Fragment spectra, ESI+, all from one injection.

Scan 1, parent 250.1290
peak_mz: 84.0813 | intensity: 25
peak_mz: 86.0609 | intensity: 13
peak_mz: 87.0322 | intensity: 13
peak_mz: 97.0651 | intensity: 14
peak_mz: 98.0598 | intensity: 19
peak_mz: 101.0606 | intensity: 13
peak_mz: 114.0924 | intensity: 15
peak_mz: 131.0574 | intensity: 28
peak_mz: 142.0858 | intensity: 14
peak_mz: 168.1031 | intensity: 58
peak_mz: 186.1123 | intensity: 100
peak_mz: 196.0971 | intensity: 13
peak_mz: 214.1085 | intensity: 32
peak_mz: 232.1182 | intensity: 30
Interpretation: Likely formula C10H19NO6 ([M+H]+, ion C10H20NO6+). Estimated probability 0.93. Retention time: 20 s.
Peak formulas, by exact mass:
- 84.0813 = C5H10N+
- 86.0609 = C4H8NO+
- 97.0651 = C6H9O+
- 98.0598 = C5H8NO+
- 101.0606 = C5H9O2+
- 114.0924 = C6H12NO+
- 142.0858 = C7H12NO2+
- 168.1031 = C9H14NO2+ (CH6O4 lost)
- 186.1123 = C9H16NO3+ (CH2O2 + H2O lost)
- 196.0971 = C10H14NO3+ (3 H2O lost)
- 214.1085 = C10H16NO4+ (2 H2O lost)
- 232.1182 = C10H18NO5+ (H2O lost)
Ranked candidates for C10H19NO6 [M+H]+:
- O=C(O)CCCCNCC(=O)C(O)C(O)CO (in silico) 6%
- O=C(O)CCCCNCC1(O)OCC(O)C1O 5%
- not listed 89%

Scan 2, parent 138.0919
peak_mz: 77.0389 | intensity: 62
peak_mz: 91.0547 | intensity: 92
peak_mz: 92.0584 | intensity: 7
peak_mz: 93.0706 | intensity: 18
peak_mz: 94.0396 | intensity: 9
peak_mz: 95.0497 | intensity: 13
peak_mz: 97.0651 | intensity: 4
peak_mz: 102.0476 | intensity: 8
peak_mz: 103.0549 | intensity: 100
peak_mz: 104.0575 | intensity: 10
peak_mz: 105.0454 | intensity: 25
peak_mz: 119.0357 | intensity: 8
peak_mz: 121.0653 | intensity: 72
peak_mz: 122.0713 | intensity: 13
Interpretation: [M+H]+, C8H11NO, C(CN)c1ccc(O)cc1, Tyramine [level 2]. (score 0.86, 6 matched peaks). Retention time: 23 s.
Peak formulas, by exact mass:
- 77.0389 = C6H5+ phenyl
- 91.0547 = C7H7+ benzyl/tropylium
- 93.0706 = C7H9+ (CH3NO lost)
- 95.0497 = C6H7O+ (C2H5N lost)
- 103.0549 = C8H7+ (H2O + NH3 lost)
- 121.0653 = C8H9O+ (NH3 lost)

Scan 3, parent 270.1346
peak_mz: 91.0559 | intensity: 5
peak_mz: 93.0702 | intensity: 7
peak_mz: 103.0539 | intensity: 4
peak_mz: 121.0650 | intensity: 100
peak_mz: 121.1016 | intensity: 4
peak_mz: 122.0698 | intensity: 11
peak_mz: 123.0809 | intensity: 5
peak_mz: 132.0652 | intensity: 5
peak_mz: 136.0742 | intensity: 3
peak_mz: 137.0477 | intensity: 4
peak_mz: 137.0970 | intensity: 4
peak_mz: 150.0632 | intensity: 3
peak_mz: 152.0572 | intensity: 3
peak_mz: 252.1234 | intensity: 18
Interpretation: Likely formula C13H19NO5 ([M+H]+, ion C13H20NO5+). Estimated probability 0.91. Retention time: 25 s.
Peak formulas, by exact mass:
- 93.0702 = C7H9+
- 103.0539 = C8H7+
- 121.0650 = C8H9O+
- 132.0652 = C5H10NO3+
- 252.1234 = C13H18NO4+ (H2O lost)

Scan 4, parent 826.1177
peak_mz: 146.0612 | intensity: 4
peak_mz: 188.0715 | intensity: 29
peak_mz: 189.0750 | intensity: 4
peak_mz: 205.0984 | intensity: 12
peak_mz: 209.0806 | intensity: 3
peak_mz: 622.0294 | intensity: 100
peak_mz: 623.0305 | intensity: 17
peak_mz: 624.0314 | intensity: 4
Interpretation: No confident match or formula. Retention time: 57 s.

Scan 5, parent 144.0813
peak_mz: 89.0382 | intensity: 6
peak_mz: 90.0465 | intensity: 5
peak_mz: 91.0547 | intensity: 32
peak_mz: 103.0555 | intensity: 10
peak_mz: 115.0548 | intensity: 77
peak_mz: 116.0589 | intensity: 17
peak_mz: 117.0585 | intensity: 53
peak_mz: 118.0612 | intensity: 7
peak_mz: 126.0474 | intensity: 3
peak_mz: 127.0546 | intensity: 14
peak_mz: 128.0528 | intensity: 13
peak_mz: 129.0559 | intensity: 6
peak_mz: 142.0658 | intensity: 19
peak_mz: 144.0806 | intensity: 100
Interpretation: Composition C10H10N+; not identified further. Estimated probability 1.00. Retention time: 81 s.
Peak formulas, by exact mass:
- 89.0382 = C7H5+ (C3H5N lost)
- 91.0547 = C7H7+ (C3H3N lost)
- 103.0555 = C8H7+ (C2H3N lost)
- 115.0548 = C9H7+ (CH3N lost)
- 117.0585 = C8H7N+•
- 127.0546 = C10H7+ (NH3 lost)
- 144.0806 = C10H10N+ (precursor)

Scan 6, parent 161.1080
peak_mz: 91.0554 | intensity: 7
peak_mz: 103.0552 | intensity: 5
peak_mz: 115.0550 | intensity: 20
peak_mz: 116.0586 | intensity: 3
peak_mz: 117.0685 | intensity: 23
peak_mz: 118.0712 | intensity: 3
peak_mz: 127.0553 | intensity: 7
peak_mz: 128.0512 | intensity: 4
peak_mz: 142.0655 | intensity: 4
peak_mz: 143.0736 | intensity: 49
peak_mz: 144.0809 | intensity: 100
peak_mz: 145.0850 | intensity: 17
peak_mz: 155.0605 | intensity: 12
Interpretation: Composition C10H13N2+; not identified further. Class: Indoles and derivatives. Estimated probability 1.00. Retention time: 81 s.
Peak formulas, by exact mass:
- 91.0554 = C7H7+ (C3H6N2 lost)
- 103.0552 = C8H7+ (C2H6N2 lost)
- 115.0550 = C9H7+ (CH6N2 lost)
- 143.0736 = C10H9N+•
- 144.0809 = C10H10N+ (NH3 lost)

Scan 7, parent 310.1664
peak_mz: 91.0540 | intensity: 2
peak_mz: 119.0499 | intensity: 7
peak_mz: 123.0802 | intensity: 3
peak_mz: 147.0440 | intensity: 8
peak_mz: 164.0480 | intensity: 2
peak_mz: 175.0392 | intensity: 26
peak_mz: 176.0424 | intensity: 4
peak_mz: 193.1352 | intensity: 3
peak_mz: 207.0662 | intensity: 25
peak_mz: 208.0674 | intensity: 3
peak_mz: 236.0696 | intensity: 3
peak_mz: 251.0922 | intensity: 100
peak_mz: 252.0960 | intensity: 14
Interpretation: Putatively Sinapine (C16H24NO5, [M]+): COc1cc(C=CC(=O)OCC[N+](C)(C)C)cc(OC)c1O. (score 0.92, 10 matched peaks). Retention time: 192 s.
Peak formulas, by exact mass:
- 119.0499 = C8H7O+
- 147.0440 = C9H7O2+ coumaroyl acylium
- 207.0662 = C11H11O4+ (piece *C(=O)C=Cc1cc(OC)c(O)c(OC)c1)
- 251.0922 = C13H15O5+ (piece *CCOC(=O)C=Cc1cc(OC)c(O)c(OC)c1)

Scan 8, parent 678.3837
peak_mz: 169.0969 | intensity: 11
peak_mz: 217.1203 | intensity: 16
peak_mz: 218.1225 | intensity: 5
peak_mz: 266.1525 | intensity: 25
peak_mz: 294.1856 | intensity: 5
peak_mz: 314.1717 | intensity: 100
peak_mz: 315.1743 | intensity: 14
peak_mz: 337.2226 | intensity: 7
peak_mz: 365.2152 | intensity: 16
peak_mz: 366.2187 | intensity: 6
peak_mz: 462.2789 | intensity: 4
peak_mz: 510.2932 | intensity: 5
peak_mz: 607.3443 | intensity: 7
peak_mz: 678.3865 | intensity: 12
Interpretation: Likely formula C32H51N7O9 ([M+H]+, ion C32H52N7O9+). Class: Polypeptides. Estimated probability 0.97. Retention time: 195 s.
Peak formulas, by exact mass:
- 217.1203 = C10H13N6+
- 294.1856 = C20H24NO+
- 314.1717 = C14H24N3O5+
- 337.2226 = C16H33O7+
- 365.2152 = C13H29N6O6+
- 510.2932 = C24H40N5O7+
- 678.3865 = C32H52N7O9+ (precursor)
Ranked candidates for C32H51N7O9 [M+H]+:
- CC(N)C(=O)N1CCCC1C(=O)N1CCCC1C(=O)NC(C(=O)N1CCCC1C(=O)N1CCCC1C(=O)NC(C(=O)O)C(C)O)C(C)C (in silico) 20%
- not listed 80%

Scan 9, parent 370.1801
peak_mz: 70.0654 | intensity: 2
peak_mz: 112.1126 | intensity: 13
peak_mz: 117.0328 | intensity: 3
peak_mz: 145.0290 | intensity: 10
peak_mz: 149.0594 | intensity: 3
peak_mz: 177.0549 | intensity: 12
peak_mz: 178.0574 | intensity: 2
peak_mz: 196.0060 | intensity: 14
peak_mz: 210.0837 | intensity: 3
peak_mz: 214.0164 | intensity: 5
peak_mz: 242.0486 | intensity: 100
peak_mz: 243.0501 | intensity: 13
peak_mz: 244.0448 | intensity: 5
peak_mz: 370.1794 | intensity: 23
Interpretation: Tentative: Amisulpride (C17H27N3O4S, [M+H]+), N1(CC)CCCC1CNC(=O)c1cc(S(=O)(=O)CC)c(N)cc1OC, or a close isomer. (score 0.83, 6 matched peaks). Retention time: 204 s.
Peak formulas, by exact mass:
- 112.1126 = C7H14N+
- 242.0486 = C10H12NO4S+
- 370.1794 = C17H28N3O4S+ (precursor)

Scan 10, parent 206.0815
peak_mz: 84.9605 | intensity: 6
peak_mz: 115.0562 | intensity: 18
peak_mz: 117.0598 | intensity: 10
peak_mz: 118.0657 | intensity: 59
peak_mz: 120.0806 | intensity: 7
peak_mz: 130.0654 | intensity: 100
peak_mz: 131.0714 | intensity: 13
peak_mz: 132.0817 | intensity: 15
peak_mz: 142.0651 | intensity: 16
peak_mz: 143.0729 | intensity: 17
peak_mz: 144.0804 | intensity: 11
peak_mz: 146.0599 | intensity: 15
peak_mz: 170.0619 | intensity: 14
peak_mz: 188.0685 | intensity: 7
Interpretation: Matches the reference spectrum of Indolelactic acid. Formula C11H11NO3, ion [M+H]+, structure O=C(O)C(O)Cc1c[nH]c2ccccc12. Retention time: 209 s.
Peak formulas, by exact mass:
- 118.0657 = C8H8N+ (piece *c1c[nH]c2ccccc12)
- 130.0654 = C9H8N+ indolylmethyl (quinolinium)
- 132.0817 = C9H10N+ (piece *Cc1c[nH]c2ccccc12)
- 142.0651 = C10H8N+ (CH2O2 + H2O lost)
- 143.0729 = C10H9N+•
- 144.0804 = C10H10N+ (CH2O3 lost)
- 146.0599 = C9H8NO+ (C2H4O2 lost)

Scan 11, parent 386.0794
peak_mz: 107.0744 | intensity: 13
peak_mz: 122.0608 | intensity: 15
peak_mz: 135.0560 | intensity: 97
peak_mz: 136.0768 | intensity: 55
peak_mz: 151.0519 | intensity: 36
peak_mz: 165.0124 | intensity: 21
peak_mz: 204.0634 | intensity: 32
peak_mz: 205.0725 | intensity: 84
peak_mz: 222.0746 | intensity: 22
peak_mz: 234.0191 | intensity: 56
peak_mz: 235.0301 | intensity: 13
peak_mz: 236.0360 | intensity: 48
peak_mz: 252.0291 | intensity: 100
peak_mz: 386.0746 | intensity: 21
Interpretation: Likely formula C16H14F3N3O3S ([M+H]+, ion C16H15F3N3O3S+). Estimated probability 0.99. Retention time: 230 s.
Peak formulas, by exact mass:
- 151.0519 = C4H8FN2O3+
- 165.0124 = C7H5N2OS+
- 205.0725 = C9H10F3NO+•
- 234.0191 = C12H6F2NS+
- 236.0360 = C9H9F3NOS+
Ranked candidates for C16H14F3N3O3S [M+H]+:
- Cc1c(OCC(F)(F)F)ccnc1CS(=O)c1nc2ccc(O)cc2[nH]1 45%
- Cc1c(OCC(F)(F)F)ccnc1CS(=O)(=O)c1nc2ccccc2[nH]1 25%
- Cc1c(OCC(F)(F)F)ccnc1CS(=O)C1=Nc2ccccc2[NH+]1[O-] 6%
- not listed 24%

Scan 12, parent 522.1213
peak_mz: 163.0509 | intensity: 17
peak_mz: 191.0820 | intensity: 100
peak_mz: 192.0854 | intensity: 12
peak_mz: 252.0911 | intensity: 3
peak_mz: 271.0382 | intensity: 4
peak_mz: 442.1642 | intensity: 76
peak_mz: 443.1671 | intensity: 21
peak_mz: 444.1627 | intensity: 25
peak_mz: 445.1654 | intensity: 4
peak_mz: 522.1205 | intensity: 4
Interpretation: Likely formula C22H24ClN5O6S ([M+H]+, ion C22H25ClN5O6S+). Estimated probability 0.93. Retention time: 237 s.
Peak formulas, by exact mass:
- 163.0509 = C8H7N2O2+
- 191.0820 = C10H11N2O2+
- 442.1642 = C22H25ClN5O3+ (SO3 lost)
- 522.1205 = C22H25ClN5O6S+ (precursor)
Ranked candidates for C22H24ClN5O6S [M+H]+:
- O=c1[nH]c2cccc(OS(=O)(=O)O)c2n1CCCN1CCC(n2c(=O)[nH]c3cc(Cl)ccc32)CC1 (in silico) 7%
- O=c1[nH]c2cc(OS(=O)(=O)O)ccc2n1CCCN1CCC(n2c(=O)[nH]c3cc(Cl)ccc32)CC1 (in silico) 7%
- not listed 86%

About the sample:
Species named by the depositors: Homo sapiens
Acquired on: maXis
Sample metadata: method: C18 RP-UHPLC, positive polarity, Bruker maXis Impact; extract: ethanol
Dataset: CIAO C18-LC-MS/MS Positive Polarity
